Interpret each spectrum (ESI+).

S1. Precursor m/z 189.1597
130.086|100% = C6H12NO2+ (loss of C3H9N)
189.160|95% = C9H21N2O2+ (precursor)
84.081|81% = C5H10N+
60.081|50% = C3H10N+
144.138|3%
121.973|2%
153.139|1%
120.965|1%
Call: Composition C9H21N2O2+; not identified further. Confidence 1.00. Observed at 47 s.

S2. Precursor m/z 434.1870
163.060|100% = C6H11O5+
93.055|95% = C3H9O3+
91.039|69% = C3H7O3+
145.050|58% = C6H9O4+
85.029|47% = C4H5O2+
127.039|31% = C6H7O3+
255.107|24% = C9H19O8+
97.029|21% = C5H5O2+
75.044|19% = C3H7O2+
61.029|19% = C2H5O2+
57.034|15% = C3H5O+
73.028|10% = C3H5O2+
115.039|5% = C5H7O3+
71.086|4% = C5H11+
85.101|3%
237.095|3%
99.044|2%
103.039|2%
150.027|2%
325.114|2%
149.024|2%
367.067|2%
129.055|2%
69.034|2%
57.070|2%
56.905|1%
Call: C15H32NO13+; most likely C15H28O13 as [M+NH4]+. No structure assigned. Confidence 0.99. Observed at 55 s.
Ranked candidates for C15H28O13 [M+NH4]+: OCC(O)COC1OC(COC2OC(CO)C(O)C(O)C2O)C(O)C(O)C1O: 9% | OCC1OC(OCC(O)COC2OC(CO)C(O)C(O)C2O)C(O)C(O)C1O: 5% | 2-(D-glucopyranosyloxy)-3-hydroxypropyl D-galactopyranoside, OCC(COC1OC(CO)C(O)C(O)C1O)OC1OC(CO)C(O)C(O)C1O: 4% | not listed: 82%

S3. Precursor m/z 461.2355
173.092|100% = C7H13N2O3+
128.071|77% = C6H10NO2+
239.103|66%
461.235|52% = C18H33N6O8+ (precursor)
338.135|40% = C15H20N3O6+
262.140|31% = C10H20N3O5+
355.162|28% = C15H23N4O6+
199.108|24% = C9H15N2O3+
444.207|23%
284.125|18% = C12H18N3O5+
328.150|18% = C14H22N3O6+
401.167|17% = C16H25N4O8+ (loss of C2H8N2)
372.189|16% = C15H26N5O6+ (loss of C3H7NO2)
236.104|16% = C11H14N3O3+
427.182|15%
200.103|14% = C8H14N3O3+
310.140|11% = C14H20N3O5+
183.077|10% = C8H11N2O3+
301.150|9% = C12H21N4O5+
244.130|8% = C10H18N3O4+
312.120|8%
82.065|8%
155.081|5% = C7H11N2O2+
337.149|5% = C15H21N4O5+
426.197|4% = C18H28N5O7+ (loss of H2O + NH3)
208.910|4%
88.019|4%
Call: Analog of None-Aqm(NH2)A (CC(N)C(=O)NC(CCC(=O)NC(CCCC(N)C(N)=O)C(=O)NC(C)C(=O)O)C(N)=O); mass difference +0.9840, +O -HN. Ion C18H33N6O8+, neutral C18H32N6O8. The link is tentative. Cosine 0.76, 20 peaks. Observed at 57 s.

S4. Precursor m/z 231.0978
167.081|100% = C8H11N2O2+ (loss of CH2O2 + H2O)
185.092|50% = C8H13N2O3+ (loss of CH2O2)
150.055|22% = C8H8NO2+ (loss of CH7NO3)
125.071|21% = C6H9N2O+
168.065|19% = C8H10NO3+ (loss of CH5NO2)
231.098|16% = C9H15N2O5+ (precursor)
213.131|16%
122.060|16% = C7H8NO+
139.086|15% = C7H11N2O+ (loss of C2H4O4)
195.076|15% = C9H11N2O3+ (loss of 2 H2O)
213.087|4% = C9H13N2O4+ (loss of H2O)
149.071|4% = C8H9N2O+ (loss of CH6O4)
177.066|4%
157.097|3%
121.076|3%
70.065|3%
108.045|3%
96.081|3%
94.065|1%
102.055|1%
140.071|1%
130.050|1%
107.049|1%
97.065|1%
Call: C9H15N2O5+; most likely C9H14N2O5 as [M+H]+. No structure assigned. Confidence 0.86. Observed at 61 s.

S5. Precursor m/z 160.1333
160.133|100% = C8H18NO2+ (precursor)
101.060|26% = C5H9O2+ (loss of C3H9N)
113.964|18%
60.081|17% = C3H10N+
131.974|7%
55.054|5% = C4H7+
72.937|3%
90.948|3%
83.049|3% = C5H7O+ (loss of C3H11NO)
141.959|2%
56.942|2%
97.969|1%
58.065|1% = C3H8N+
115.076|1%
59.049|1%
118.943|1%
108.958|1%
Call: Composition C8H18NO2+; not identified further. Confidence 1.00. Observed at 64 s.

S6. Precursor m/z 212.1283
212.127|100% = C11H18NO3+ (precursor)
70.065|20% = C4H8N+
155.082|13%
194.117|6% = C11H16NO2+ (loss of H2O)
154.085|4% = C8H12NO2+ (loss of C3H6O)
152.107|3% = C9H14NO+ (loss of C2H4O2)
110.096|3% = C7H12N+
122.096|2% = C8H12N+ (loss of C3H6O3)
84.081|2% = C5H10N+
128.107|2% = C7H14NO+ (loss of C4H4O2)
166.146|2%
193.929|2%
123.104|2%
193.889|1%
188.923|1%
153.102|1%
108.081|1% = C7H10N+
189.032|1%
134.096|1% = C9H12N+ (loss of C2H6O3)
58.065|1% = C3H8N+
164.107|1% = C10H14NO+ (loss of CH4O2)
207.206|1%
153.016|1%
81.923|1%
112.111|1% = C7H14N+
176.108|1%
Call: Composition C11H18NO3+; not identified further. Confidence 0.97. Observed at 65 s.

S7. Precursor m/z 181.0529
69.034|100% = C4H5O+
163.042|31% = C6H11O3S+ (loss of H2O)
138.091|29%
133.032|23% = C5H9O2S+ (loss of CH4O2)
181.052|23% = C6H13O4S+ (precursor)
71.049|11% = C4H7O+
99.044|11% = C5H7O2+ (loss of CH6O2S)
81.034|8% = C5H5O+
65.006|8% = CH5OS+
75.026|7% = C3H7S+
87.026|7% = C4H7S+ (loss of C2H6O4)
61.029|7% = C2H5O2+
115.021|6% = C5H7OS+ (loss of CH6O3)
122.071|4%
55.018|4% = C3H3O+
57.034|4% = C3H5O+
103.022|4% = C4H7OS+ (loss of C2H6O3)
117.037|4% = C5H9OS+ (loss of CH2O2 + H2O)
61.011|4% = C2H5S+
81.045|3%
139.098|3%
145.032|3%
97.029|2%
115.039|2%
111.969|2%
138.030|2%
82.041|2%
117.055|2%
Call: C6H13O4S+; most likely C6H12O4S as [M+H]+. No structure assigned. Confidence 0.84. Observed at 66 s.
Ranked candidates for C6H12O4S [M+H]+: C[S+]([O-])C=CC(O)C(O)CO (in silico): 7% | 5-(hydroxymethyl)-3-methylsulfanyloxolane-2,4-diol, CSC1C(O)OC(CO)C1O: 4% | 2-(hydroxymethyl)-4-methylsulfanyloxolane-3,4-diol, CSC1(O)COC(CO)C1O: 3% | not listed: 86%

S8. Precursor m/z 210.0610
129.018|100% = C5H5O4+ (loss of CH7NO3)
147.029|59% = C5H7O5+ (loss of CH5NO2)
157.013|51% = C6H5O5+ (loss of 2 H2O + NH3)
175.024|39% = C6H7O6+ (loss of H2O + NH3)
139.002|24%
193.034|9% = C6H9O7+ (loss of NH3)
111.008|3% = C5H3O3+ (loss of CH9NO4)
68.997|3% = C3HO2+
115.003|2% = C4H3O4+ (loss of C2H9NO3)
192.103|2%
192.064|1%
136.061|1%
164.070|1%
87.008|1% = C3H3O3+
70.065|1%
140.107|1%
Call: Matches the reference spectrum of Citric acid. Formula C6H8O7, ion [M+NH4]+, structure O=C(O)CC(O)(CC(=O)O)C(=O)O. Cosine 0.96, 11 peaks. Observed at 67 s.

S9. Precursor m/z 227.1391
227.139|100% = C11H19N2O3+ (precursor)
169.133|12% = C9H17N2O+ (loss of C2H2O2)
181.133|10% = C10H17N2O+ (loss of CH2O2)
100.076|7% = C5H10NO+
210.034|5%
86.060|4% = C4H8NO+
209.128|3% = C11H17N2O2+ (loss of H2O)
209.030|1%
155.118|1% = C8H15N2O+ (loss of C3H4O2)
125.107|1% = C7H13N2+
179.044|1%
210.113|1% = C11H16NO3+ (loss of NH3)
124.076|1% = C7H10NO+
Call: Composition C11H19N2O3+; not identified further. Confidence 0.98. Observed at 74 s.

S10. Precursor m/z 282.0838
97.029|100% = C5H5O2+
282.083|45% = C10H12N5O5+ (precursor)
168.051|13% = C5H6N5O2+
150.077|5% = C6H8N5+
115.039|4% = C5H7O3+
69.034|2%
55.018|2%
Call: C10H12N5O5+; most likely C10H11N5O5 as [M+H]+. No structure assigned. Confidence 0.89. Observed at 77 s.
Ranked candidates: Nc1nc2c(nc3n2C2OC(CO3)C(O)C2O)c(=O)[nH]1 as [M+H]+: 17% | 8-hydroxyguanosine, Nc1nc2c([nH]c(=O)n2C2OC(CO)C(O)C2O)c(=O)[nH]1 as [M+H-H2O]+: 14% | not listed: 69%

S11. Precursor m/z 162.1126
144.102|100% = C7H14NO2+ (loss of H2O)
134.117|38% = C6H16NO2+ (loss of CO)
162.112|21% = C7H16NO3+ (precursor)
88.076|14% = C4H10NO+ (loss of C3H6O2)
116.107|7% = C6H14NO+ (loss of CH2O2)
84.960|4%
72.081|4%
116.071|3%
117.980|2%
98.097|2%
116.972|2%
126.092|1%
102.971|1%
Call: Composition C7H16NO3+; not identified further. Confidence 1.00. Observed at 80 s.

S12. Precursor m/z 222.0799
158.081|100% = C7H12NO3+ (loss of CH4OS)
112.076|28% = C6H10NO+
166.053|19% = C5H12NO3S+ (loss of C3H4O)
178.122|18%
58.065|15% = C3H8N+
119.049|15% = C8H7O+
56.050|12% = C3H6N+
181.026|10%
74.024|9% = C2H4NO2+
163.039|9%
222.081|5% = C8H16NO4S+ (precursor)
75.026|4%
91.054|4% = C7H7+
135.044|4% = C8H7O2+ (loss of H9NO2S)
204.069|3%
102.055|3%
149.027|3%
57.034|2%
60.081|2%
59.073|2%
180.901|1%
82.065|1%
118.041|1%
Call: C8H16NO4S+; most likely C8H15NO4S as [M+H]+. No structure assigned. Likely class: Carboxylic acids and derivatives. Confidence 0.99. Observed at 83 s.
Ranked candidates for C8H15NO4S [M+H]+: CCC(=O)NC(CCS(C)=O)C(=O)O (in silico): 20% | not listed: 80%

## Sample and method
Species named by the depositors: Cyanobacteria
Acquired on: Q Exactive
Study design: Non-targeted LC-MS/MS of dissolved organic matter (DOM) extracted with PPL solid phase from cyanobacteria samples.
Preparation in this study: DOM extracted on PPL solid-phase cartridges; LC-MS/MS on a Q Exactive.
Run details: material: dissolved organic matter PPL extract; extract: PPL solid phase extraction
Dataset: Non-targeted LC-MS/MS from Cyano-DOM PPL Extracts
Keywords: DOM, Cyanobacteria, Non-Targted MS/MS, Environmental Metabolomics
